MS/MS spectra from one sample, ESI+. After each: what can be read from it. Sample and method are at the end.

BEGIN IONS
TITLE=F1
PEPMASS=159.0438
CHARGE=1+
55.9341 19
72.9368 6
76.9326 3
77.0383 3
90.9474 3
95.0488 19
103.0538 100 C8H7+ (C2O2 lost)
105.0332 4
131.0489 33 C9H7O+ (CO lost)
159.0439 6 C10H7O2+ (precursor)
END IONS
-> Composition C10H7O2+; not identified further. Elutes at 3.6 min.

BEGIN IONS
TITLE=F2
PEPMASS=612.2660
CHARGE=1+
86.0962 5 C5H12N+
120.0805 12 C8H10N+
136.0757 39 C8H10NO+
191.1178 13 C11H15N2O+
219.1147 8
231.0979 100 C9H15N2O5+
268.2674 4
342.8739 3
394.1617 20
608.3631 4
END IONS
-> C30H38N5O9+; most likely C30H37N5O9 as [M+H]+. No structure assigned. Elutes at 3.5 min.
Chance of each structure for C30H37N5O9 [M+H]+: CC(N)C(=O)NC(Cc1ccccc1)C(=O)NC(Cc1ccc(O)cc1)C(=O)N1CCCC1C(=O)NC(CC(=O)O)C(=O)O (in silico) (0.11); CC(NC(=O)C(N)Cc1ccccc1)C(=O)NC(Cc1ccc(O)cc1)C(=O)N1CCCC1C(=O)NC(CC(=O)O)C(=O)O (in silico) (0.03); something else (0.86)

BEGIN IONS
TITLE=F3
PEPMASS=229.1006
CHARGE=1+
56.0492 4
70.0647 100 C4H8N+
74.0596 2
84.0440 7 C4H6NO+
86.0960 6 C5H12N+
102.0546 3
125.0706 48 C6H9N2O+
153.1020 13 C8H13N2O+ (C2H4OS lost)
154.9815 3
181.0971 35 C9H13N2O2+ (CH4S lost)
END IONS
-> Composition C10H17N2O2S+; not identified further. Elutes at 3.1 min.

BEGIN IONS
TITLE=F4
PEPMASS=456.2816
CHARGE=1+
70.0647 45 C4H8N+
84.0439 5 C4H6NO+
129.0655 4 C5H9N2O2+
169.1333 6 C9H17N2O+
196.1442 17 C10H18N3O+
197.1281 17 C10H17N2O2+
214.1550 22 C10H20N3O2+
215.1390 100 C10H19N2O3+
224.1395 9 C11H18N3O2+
242.1502 5 C11H20N3O3+
END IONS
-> Composition C21H38N5O6+; not identified further. Elutes at 3.7 min.

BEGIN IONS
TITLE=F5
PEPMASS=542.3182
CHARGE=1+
72.0804 23 C4H10N+
86.0961 16 C5H12N+
157.0966 6 C7H13N2O2+
185.0923 18 C8H13N2O3+
185.1648 13 C10H21N2O+
213.0876 9 C9H13N2O4+
215.1391 100 C10H19N2O3+
295.1308 5
328.1885 5
330.1658 32 C14H24N3O6+
END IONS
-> C25H44N5O8+; most likely C25H43N5O8 as [M+H]+. No structure assigned. Class: Polypeptides. Elutes at 3.6 min.
Chance of each structure for C25H43N5O8 [M+H]+: CCC(C)C(NC(=O)C(N)C(C)C)C(=O)NC(CC(=O)O)C(=O)N1CCCC1C(=O)NC(C(=O)O)C(C)C (in silico) (0.06); CC(C)CC(NC(=O)C(N)C(C)C)C(=O)NC(CC(=O)O)C(=O)N1CCCC1C(=O)NC(C(=O)O)C(C)C (in silico) (0.04); something else (0.90)

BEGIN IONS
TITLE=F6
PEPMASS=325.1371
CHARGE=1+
70.0648 3
86.0960 2
152.0320 5 C5H7NNaO3+
154.0836 4 C6H13NNaO2+
194.0419 18 C7H9NNaO4+
212.0528 100 C7H11NNaO5+
283.1267 2
325.1372 34 C13H22N2NaO6+ (precursor)
END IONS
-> C13H22N2NaO6+; most likely C13H22N2O6 as [M+Na]+. No structure assigned. Elutes at 3.6 min.

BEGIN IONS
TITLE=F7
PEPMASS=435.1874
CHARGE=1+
70.0648 16 C4H8N+
86.0961 10 C5H12N+
120.0807 10 C8H10N+
140.0706 23 C7H10NO2+
158.0809 9 C7H12NO3+
159.0914 28 C10H11N2+
185.0920 19 C8H13N2O3+
187.1075 14 C8H15N2O3+
188.0704 100 C11H10NO2+
205.0974 34 C11H13N2O2+
END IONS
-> C20H27N4O7+; most likely C20H26N4O7 as [M+H]+. No structure assigned. Elutes at 3.2 min.
Chance of each structure for C20H26N4O7 [M+H]+: CC(O)C(NC(=O)C(N)CCC(=O)O)C(=O)NC(Cc1c[nH]c2ccccc12)C(=O)O (0.45); something else (0.55)

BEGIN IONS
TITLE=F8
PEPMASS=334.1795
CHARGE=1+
61.0104 30 C2H5S+
75.0260 19 C3H7S+
86.0961 56 C5H12N+
104.0525 100 C4H10NS+
130.0683 91 C6H12NS+
132.1016 49 C6H14NO2+
158.0630 23 C7H12NOS+
175.0900 89 C7H15N2OS+
203.0849 19 C8H15N2O2S+
203.1389 35 C9H19N2O3+
END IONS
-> C14H28N3O4S+; most likely C14H27N3O4S as [M+H]+. No structure assigned. Class: Carboxylic acids and derivatives. Elutes at 3.7 min.
Chance of each structure for C14H27N3O4S [M+H]+: Met-Ala-Leu, CSCCC(N)C(=O)NC(C)C(=O)NC(CC(C)C)C(=O)O (0.20); Met-Ala-Ile, CCC(C)C(NC(=O)C(C)NC(=O)C(N)CCSC)C(=O)O (0.03); something else (0.77)

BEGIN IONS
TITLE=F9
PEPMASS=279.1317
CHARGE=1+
70.0649 5 C4H8N+
120.0807 2
138.0523 69 C5H9NNaO2+
149.0239 2
182.0787 100 C7H13NNaO3+ (C5H7NO lost)
219.0569 14
279.1321 33 C12H20N2NaO4+ (precursor)
END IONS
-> C12H20N2NaO4+; most likely C12H20N2O4 as [M+Na]+. No structure assigned. Class: Carboxylic acids and derivatives. Elutes at 3.4 min.
Chance of each structure for C12H20N2O4 [M+Na]+: CC(=O)NC(C(=O)N1CCCC1C(=O)O)C(C)C (0.26); something else (0.74)

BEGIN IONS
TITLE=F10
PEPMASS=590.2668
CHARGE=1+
84.0805 5 C5H10N+
86.0961 28 C5H12N+
98.0970 5 C6H12N+
150.1949 5
201.1233 100 C9H17N2O3+
229.1186 29 C10H17N2O4+
236.9848 5
247.1290 10 C10H19N2O5+
344.1456 44 C14H22N3O7+
361.8279 5
END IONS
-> C24H40N5O12+; most likely C24H39N5O12 as [M+H]+. No structure assigned. Elutes at 3.5 min.

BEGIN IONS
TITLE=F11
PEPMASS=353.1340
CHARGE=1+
70.0650 13 C4H8N+
84.0442 29 C4H6NO+
84.0804 8 C5H10N+
119.0492 12 C8H7O+
130.0497 100 C5H8NO3+
136.0757 39 C8H10NO+
164.0708 9 C9H10NO2+
182.0813 18 C9H12NO3+
202.0864 15 C12H12NO2+
206.0812 12 C11H12NO3+
END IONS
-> C16H21N2O7+; most likely C16H20N2O7 as [M+H]+. No structure assigned. Elutes at 3.3 min.
Chance of each structure for C16H20N2O7 [M+H]+: CC(=O)NC(CCC(=O)NC(Cc1ccc(O)cc1)C(=O)O)C(=O)O (in silico) (0.21); something else (0.79)

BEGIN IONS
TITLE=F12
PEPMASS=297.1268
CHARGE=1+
61.0105 57 C2H5S+
70.0649 4 C4H8N+
74.0596 6 C3H8NO+
84.0806 5 C5H10N+
91.0536 3 C7H7+
104.0526 100 C4H10NS+
120.0806 43 C8H10N+
122.0707 6
166.0862 17 C9H12NO2+
249.1226 4 C13H17N2O3+ (CH4S lost)
END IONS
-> Tentative: H-Met-Phe-OH (C14H20N2O3S, [M+H]+), NC(CCSC)C(=O)NC(Cc1ccccc1)C(=O)O, or a close isomer. Elutes at 3.6 min.

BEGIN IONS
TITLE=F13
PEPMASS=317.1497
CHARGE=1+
70.0647 11 C4H8N+
79.0541 13 C6H7+
84.0807 8 C5H10N+
86.0960 8 C5H12N+
103.0542 39 C8H7+
107.0489 27 C7H7O+
120.0807 12 C8H10N+
131.0491 11 C9H7O+
169.0973 100 C8H13N2O2+
317.1505 70 C17H21N2O4+ (precursor)
END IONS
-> Composition C17H21N2O4+; not identified further. Elutes at 3.6 min.

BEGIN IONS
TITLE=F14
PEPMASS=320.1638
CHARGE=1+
68.0494 8 C4H6N+
70.0649 9 C4H8N+
86.0961 17 C5H12N+
113.0708 100 C5H9N2O+
129.0659 16 C5H9N2O2+
132.1022 6 C6H14NO2+
136.0619 8
146.0964 9 C10H12N+
161.0747 12 C6H13N2OS+
191.1180 15 C11H15N2O+
END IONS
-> C13H26N3O4S+; most likely C13H25N3O4S as [M+H]+. No structure assigned. Elutes at 3.5 min.

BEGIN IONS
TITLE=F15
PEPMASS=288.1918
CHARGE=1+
70.0648 13 C4H8N+
72.0804 100 C4H10N+
84.0805 5 C5H10N+
86.0961 27 C5H12N+
116.0707 3
129.1020 50 C6H13N2O+
132.1015 15 C6H14NO2+
143.1179 6 C7H15N2O+
157.0973 3
189.1225 4 C8H17N2O3+ (C5H9NO lost)
END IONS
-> C13H26N3O4+; most likely C13H25N3O4 as [M+H]+. No structure assigned. Elutes at 3.3 min.
Chance of each structure for C13H25N3O4 [M+H]+: Val-Gly-Ile, CCC(C)C(NC(=O)CNC(=O)C(N)C(C)C)C(=O)O (0.36); Val-Gly-Leu, CC(C)CC(NC(=O)CNC(=O)C(N)C(C)C)C(=O)O (0.09); something else (0.55)

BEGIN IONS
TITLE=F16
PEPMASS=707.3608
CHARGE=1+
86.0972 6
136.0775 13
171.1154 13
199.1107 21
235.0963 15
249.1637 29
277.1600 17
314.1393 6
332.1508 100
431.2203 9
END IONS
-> Unassigned. Elutes at 3.6 min.

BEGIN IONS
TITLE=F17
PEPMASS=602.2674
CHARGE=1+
181.0609 11 C8H9N2O3+
199.1078 47 C9H15N2O3+
227.0659 9 C9H11N2O5+
227.1030 87 C10H15N2O4+
243.1341 27 C11H19N2O4+
245.0764 9 C9H13N2O6+
245.1136 10 C10H17N2O5+
324.1192 15 C14H18N3O6+
340.1892 16 C21H26NO3+
358.1977 100 C16H28N3O6+
END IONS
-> C25H40N5O12+; most likely C25H39N5O12 as [M+H]+. No structure assigned. Class: Polypeptides. Elutes at 3.2 min.

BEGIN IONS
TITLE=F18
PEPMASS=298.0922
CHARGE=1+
85.0280 16 C4H5O2+
120.0804 63 C8H10N+
146.0598 26 C9H8NO+
148.0754 39 C9H10NO+
166.0860 20 C9H12NO2+
168.0653 20 C8H10NO3+
188.0703 20 C11H10NO2+
194.0809 100 C10H12NO3+
212.0919 17 C10H14NO4+ (C3H2O3 lost)
236.0919 30 C12H14NO4+ (CH2O3 lost)
END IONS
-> C13H16NO7+; most likely C13H15NO7 as [M+H]+. No structure assigned. Elutes at 3.3 min.

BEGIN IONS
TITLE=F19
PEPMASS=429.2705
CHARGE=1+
70.0647 91 C4H8N+
72.0804 27 C4H10N+
120.0805 9
169.1333 16
171.1126 20 C8H15N2O2+
173.1283 23 C8H17N2O2+
197.1279 7
199.1076 11
229.1546 100 C11H21N2O3+
231.1703 6
END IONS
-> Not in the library, but it fragments like diprotin A (CCC(C)C(N)C(=O)N1CCCC1C(=O)NC(C(=O)O)C(C)CC) offset by +87.0320 = +C3H5NO2. Ion C20H37N4O6+, neutral C20H36N4O6. The formula is firmer than the structure. Elutes at 3.6 min.

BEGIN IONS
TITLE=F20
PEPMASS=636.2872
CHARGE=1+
86.0963 18 C5H12N+
182.0815 8 C9H12NO3+
185.0923 15 C8H13N2O3+
215.1397 6
235.1496 4
279.1345 100 C14H19N2O4+
279.1665 8 C10H23N4O5+
358.1604 6 C15H24N3O7+
394.1626 20
END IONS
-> C29H42N5O11+; most likely C29H41N5O11 as [M+H]+. No structure assigned. Elutes at 3.2 min.

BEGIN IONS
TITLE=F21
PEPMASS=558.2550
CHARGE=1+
84.0440 10 C4H6NO+
86.0959 38 C5H12N+
101.0705 9 C4H9N2O+
120.0805 10 C8H10N+
136.0752 16 C8H10NO+
185.0917 9 C8H13N2O3+
230.1136 16 C9H16N3O4+
231.0974 100 C9H15N2O5+
248.1232 9 C9H18N3O5+
283.1441 12 C17H19N2O2+
END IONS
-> C27H36N5O8+; most likely C27H35N5O8 as [M+H]+. No structure assigned. Elutes at 3.0 min.
Chance of each structure for C27H35N5O8 [M+H]+: CC(O)C(NC(=O)C(CCC(N)=O)NC(=O)C(Cc1ccccc1)NC(=O)C(N)Cc1ccc(O)cc1)C(=O)O (in silico) (0.05); CC(O)C(NC(=O)C(CCC(N)=O)NC(=O)C(Cc1ccc(O)cc1)NC(=O)C(N)Cc1ccccc1)C(=O)O (in silico) (0.05); something else (0.90)

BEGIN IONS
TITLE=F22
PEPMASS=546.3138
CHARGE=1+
72.0805 56 C4H10N+
86.0961 21 C5H12N+
106.0497 26 C3H8NO3+
171.1492 100 C9H19N2O+
197.1279 21 C10H17N2O2+
199.1440 72 C10H19N2O2+
215.1394 28 C10H19N2O3+
229.1194 12
243.1338 14 C11H19N2O4+
328.1869 65 C15H26N3O5+
END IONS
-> C24H44N5O9+; most likely C24H43N5O9 as [M+H]+. No structure assigned. Elutes at 3.1 min.

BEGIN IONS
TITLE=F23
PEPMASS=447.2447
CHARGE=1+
72.0806 18 C4H10N+
74.0597 27 C3H8NO+
86.0961 37 C5H12N+
159.1126 57 C7H15N2O2+
173.1284 18 C8H17N2O2+
201.1232 100 C9H17N2O3+
219.1344 55 C9H19N2O4+
229.1186 18 C10H17N2O4+
243.1340 43 C11H19N2O4+
350.1689 27
END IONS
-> C19H35N4O8+; most likely C19H34N4O8 as [M+H]+. No structure assigned. Class: Polypeptides. Elutes at 3.6 min.

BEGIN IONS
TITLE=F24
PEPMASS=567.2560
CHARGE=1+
84.0441 42 C4H6NO+
101.0706 28 C4H9N2O+
136.0755 62 C8H10NO+
159.0913 41 C10H11N2+
191.0814 83 C10H11N2O2+
200.1027 100 C8H14N3O3+
201.0867 82 C8H13N2O4+
218.1137 59 C8H16N3O4+
322.1556 60
350.1498 46 C20H20N3O3+
END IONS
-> C28H35N6O7+; most likely C28H34N6O7 as [M+H]+. No structure assigned. Elutes at 3.4 min.
Chance of each structure for C28H34N6O7 [M+H]+: CC(NC(=O)C(CCC(N)=O)NC(=O)C(Cc1c[nH]c2ccccc12)NC(=O)C(N)Cc1ccc(O)cc1)C(=O)O (in silico) (0.13); CC(NC(=O)C(CCC(N)=O)NC(=O)C(Cc1ccc(O)cc1)NC(=O)C(N)Cc1c[nH]c2ccccc12)C(=O)O (in silico) (0.03); something else (0.84)

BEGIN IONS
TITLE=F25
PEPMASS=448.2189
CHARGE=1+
70.0647 100 C4H8N+
98.0233 3
113.0706 3
141.0655 6 C6H9N2O2+
158.0919 12 C6H12N3O2+
224.1030 2
263.1388 98 C14H19N2O3+
283.1410 3
END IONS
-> C21H30N5O6+; most likely C21H29N5O6 as [M+H]+. No structure assigned. Elutes at 3.4 min.
Chance of each structure for C21H29N5O6 [M+H]+: CC(NC(=O)C(N)CC(N)=O)C(=O)N1CCCC1C(=O)NC(Cc1ccccc1)C(=O)O (in silico) (0.13); NCC(=O)NC(CCC(N)=O)C(=O)N1CCCC1C(=O)NC(Cc1ccccc1)C(=O)O (0.10); something else (0.77)

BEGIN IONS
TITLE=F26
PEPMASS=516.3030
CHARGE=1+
70.0648 15 C4H8N+
72.0805 100 C4H10N+
86.0961 41 C5H12N+
132.1018 24 C6H14NO2+
159.0763 40 C6H11N2O3+
171.1491 73 C9H19N2O+
187.0712 33 C7H11N2O4+
199.1436 29 C10H19N2O2+
314.1714 55 C14H24N3O5+
385.2082 15 C17H29N4O6+
END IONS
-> C23H42N5O8+; most likely C23H41N5O8 as [M+H]+. No structure assigned. Elutes at 3.5 min.

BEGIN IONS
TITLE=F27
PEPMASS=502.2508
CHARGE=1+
70.0647 40 C4H8N+
86.0959 3
141.0655 12 C6H9N2O2+
185.0919 7 C8H13N2O3+
213.0867 4
229.1545 100 C11H21N2O3+
256.0925 6 C10H14N3O5+
344.1815 8 C15H26N3O6+
END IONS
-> C21H36N5O9+; most likely C21H35N5O9 as [M+H]+. No structure assigned. Elutes at 3.1 min.

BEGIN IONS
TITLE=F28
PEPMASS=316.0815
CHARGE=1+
68.9665 5
70.0648 13 C4H8N+
72.0808 13
84.0806 12
85.0281 36 C4H5O2+
86.0962 15
92.9083 5
102.0913 11
186.0550 100 C11H8NO2+
316.0814 14 C16H14NO6+ (precursor)
END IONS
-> Formula only (level 4): C16H13NO6, [M+H]+. Elutes at 3.3 min.

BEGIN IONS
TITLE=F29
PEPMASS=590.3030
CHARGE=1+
84.0441 9 C4H6NO+
86.0960 33 C5H12N+
132.1016 26 C6H14NO2+
173.1284 100 C8H17N2O2+
201.1232 28 C9H17N2O3+
231.0975 14 C9H15N2O5+
241.0820 14 C10H13N2O5+
243.1343 23 C11H19N2O4+
259.0928 18 C10H15N2O6+
330.1668 13
END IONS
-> C25H44N5O11+; most likely C25H43N5O11 as [M+H]+. No structure assigned. Class: Carboxylic acids and derivatives. Elutes at 3.6 min.

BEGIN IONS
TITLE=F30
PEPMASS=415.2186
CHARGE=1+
70.0649 100 C4H8N+
72.0806 8 C4H10N+
84.0442 13 C4H6NO+
86.0962 40 C5H12N+
114.0917 8 C6H12NO+
116.0702 10 C5H10NO2+
127.0864 27 C6H11N2O+
132.1017 8 C6H14NO2+
155.0814 16 C7H11N2O2+
229.1548 31 C11H21N2O3+
END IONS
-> C18H31N4O7+; most likely C18H30N4O7 as [M+H]+. No structure assigned. Elutes at 3.1 min.
Chance of each structure for C18H30N4O7 [M+H]+: CCC(C)C(NC(=O)C1CCCN1C(=O)CNC(=O)C(N)CCC(=O)O)C(=O)O (in silico) (0.06); CC(C)CC(NC(=O)C1CCCN1C(=O)CNC(=O)C(N)CCC(=O)O)C(=O)O (in silico) (0.04); something else (0.90)

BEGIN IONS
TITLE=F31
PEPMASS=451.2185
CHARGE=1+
70.0647 16 C4H8N+
72.0804 100 C4H10N+
84.0439 10 C4H6NO+
102.0545 11 C4H8NO2+
120.0803 37 C8H10N+
166.0860 52 C9H12NO2+
177.1022 12 C10H13N2O+
201.1230 90 C9H17N2O3+
223.1077 26 C11H15N2O3+
229.1184 43 C10H17N2O4+
END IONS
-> C21H31N4O7+; most likely C21H30N4O7 as [M+H]+. No structure assigned. Elutes at 3.4 min.
Chance of each structure for C21H30N4O7 [M+H]+: CCC(C)C(NC(=O)C(N)CC(=O)O)C(=O)NCC(=O)NC(Cc1ccccc1)C(=O)O (in silico) (0.16); something else (0.84)

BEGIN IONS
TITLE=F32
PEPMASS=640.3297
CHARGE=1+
86.0962 3
92.8956 3
185.0917 5 C8H13N2O3+
186.1236 19 C8H16N3O2+
213.0871 9
214.1196 6
215.1389 100 C10H19N2O3+
314.2763 3
330.1672 7 C15H20N7O2+
427.2199 41
END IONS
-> C28H46N7O10+; most likely C28H45N7O10 as [M+H]+. No structure assigned. Elutes at 3.4 min.
Chance of each structure for C28H45N7O10 [M+H]+: CC(C)C(NC(=O)C1CCCN1C(=O)C(CC(=O)O)NC(=O)C1CCCN1C(=O)C(NC(=O)C(N)CC(N)=O)C(C)C)C(=O)O (in silico) (0.14); something else (0.86)

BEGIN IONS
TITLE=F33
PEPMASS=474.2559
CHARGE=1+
86.0963 100 C5H12N+
87.0552 20 C3H7N2O+
102.0548 24 C4H8NO2+
181.0605 17 C8H9N2O3+
199.0708 21 C8H11N2O4+
216.0979 81 C8H14N3O4+
226.0821 53 C9H12N3O4+
231.1705 34 C11H23N2O3+
244.0925 84 C9H14N3O5+
357.1756 33 C15H25N4O6+
END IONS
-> C20H36N5O8+; most likely C20H35N5O8 as [M+H]+. No structure assigned. Elutes at 3.1 min.
Chance of each structure for C20H35N5O8 [M+H]+: CC(C)CC(NC(=O)C(CCC(=O)O)NC(=O)C(N)CC(N)=O)C(=O)NC(C(=O)O)C(C)C (in silico) (0.10); CCC(C)C(NC(=O)C(CCC(=O)O)NC(=O)C(N)CC(N)=O)C(=O)NC(C(=O)O)C(C)C (in silico) (0.03); something else (0.87)

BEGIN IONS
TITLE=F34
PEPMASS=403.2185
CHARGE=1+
70.0648 27 C4H8N+
72.0805 45 C4H10N+
86.0962 39 C5H12N+
129.1020 100 C6H13N2O+
132.1017 22 C6H14NO2+
136.0756 21 C8H10NO+
157.0970 17 C7H13N2O2+
201.1232 26 C9H17N2O3+
217.1290 25 C8H17N4O3+
247.1293 26 C10H19N2O5+
END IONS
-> C17H31N4O7+; most likely C17H30N4O7 as [M+H]+. No structure assigned. Elutes at 3.5 min.

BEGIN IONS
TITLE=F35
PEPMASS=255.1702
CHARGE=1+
70.0647 12 C4H8N+
84.0806 10 C5H10N+
96.0806 9 C6H10N+
97.0758 31 C5H9N2+
110.0596 5 C6H8NO+
110.0839 6
141.1021 74 C7H13N2O+
153.1018 7 C8H13N2O+
209.1643 7 C12H21N2O+ (CH2O2 lost)
255.1706 100 C13H23N2O3+ (precursor)
END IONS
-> Best ion formula, uncertain: C13H23N2O3+. Elutes at 3.1 min.

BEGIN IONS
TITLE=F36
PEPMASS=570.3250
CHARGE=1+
84.0810 3
86.0959 15 C5H12N+
133.0603 5 C4H9N2O3+
183.1123 4 C9H15N2O2+
200.1389 64 C9H18N3O2+
213.0872 11
228.1347 24 C10H18N3O3+
230.1137 100
341.2185 12 C16H29N4O4+
343.1971 4
END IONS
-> C25H44N7O8+; most likely C25H43N7O8 as [M+H]+. No structure assigned. Class: Polypeptides. Elutes at 3.5 min.

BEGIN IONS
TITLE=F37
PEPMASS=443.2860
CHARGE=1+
70.0649 79 C4H8N+
84.0804 4 C5H10N+
86.0962 35 C5H12N+
183.1490 100 C10H19N2O+
211.1440 43 C11H19N2O2+
215.1387 9 C10H19N2O3+
217.1181 7 C9H17N2O4+
233.1493 11 C10H21N2O4+
287.1795 6
324.2283 8 C17H30N3O3+
END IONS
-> C21H39N4O6+; most likely C21H38N4O6 as [M+H]+. No structure assigned. Class: Polypeptides. Elutes at 3.4 min.
Chance of each structure for C21H38N4O6 [M+H]+: CCC(C)C(N)C(=O)N1CCCC1C(=O)NC(C(=O)NC(C(=O)O)C(C)O)C(C)CC (in silico) (0.06); CCC(C)C(N)C(=O)N1CCCC1C(=O)NC(CC(C)C)C(=O)NC(C(=O)O)C(C)O (in silico) (0.04); something else (0.90)

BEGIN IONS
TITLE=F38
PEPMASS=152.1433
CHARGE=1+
55.0540 48 C4H7+ (C6H11N lost)
56.0493 35 C3H6N+ (C7H12 lost)
67.0539 34 C5H7+ (C5H11N lost)
79.0539 53 C6H7+ (C4H11N lost)
81.0695 37 C6H9+ (C4H9N lost)
82.0648 28 C5H8N+ (C5H10 lost)
93.0696 30 C7H9+ (C3H9N lost)
96.0805 84 C6H10N+ (C4H8 lost)
97.0883 45
152.1432 100 C10H18N+ (precursor)
END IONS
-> Composition C10H18N+; not identified further. Elutes at 3.6 min.

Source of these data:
Sample origin: Amycolatopsis japonicum
Instrument: Orbitrap ID-X
Preparation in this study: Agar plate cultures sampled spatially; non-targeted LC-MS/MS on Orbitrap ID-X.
Study design: Spatial metabolomics of Amycolatopsis japonicum on agar plates interacting with different soil bacterial strains. The design compares a strain with a deletion of the EDDS biosynthesis gene with a strain of Sp44 as interaction partners, sampled at several positions on the plate.
Setting: agar plate
Genotype: EDDS gene deletion mutant
Data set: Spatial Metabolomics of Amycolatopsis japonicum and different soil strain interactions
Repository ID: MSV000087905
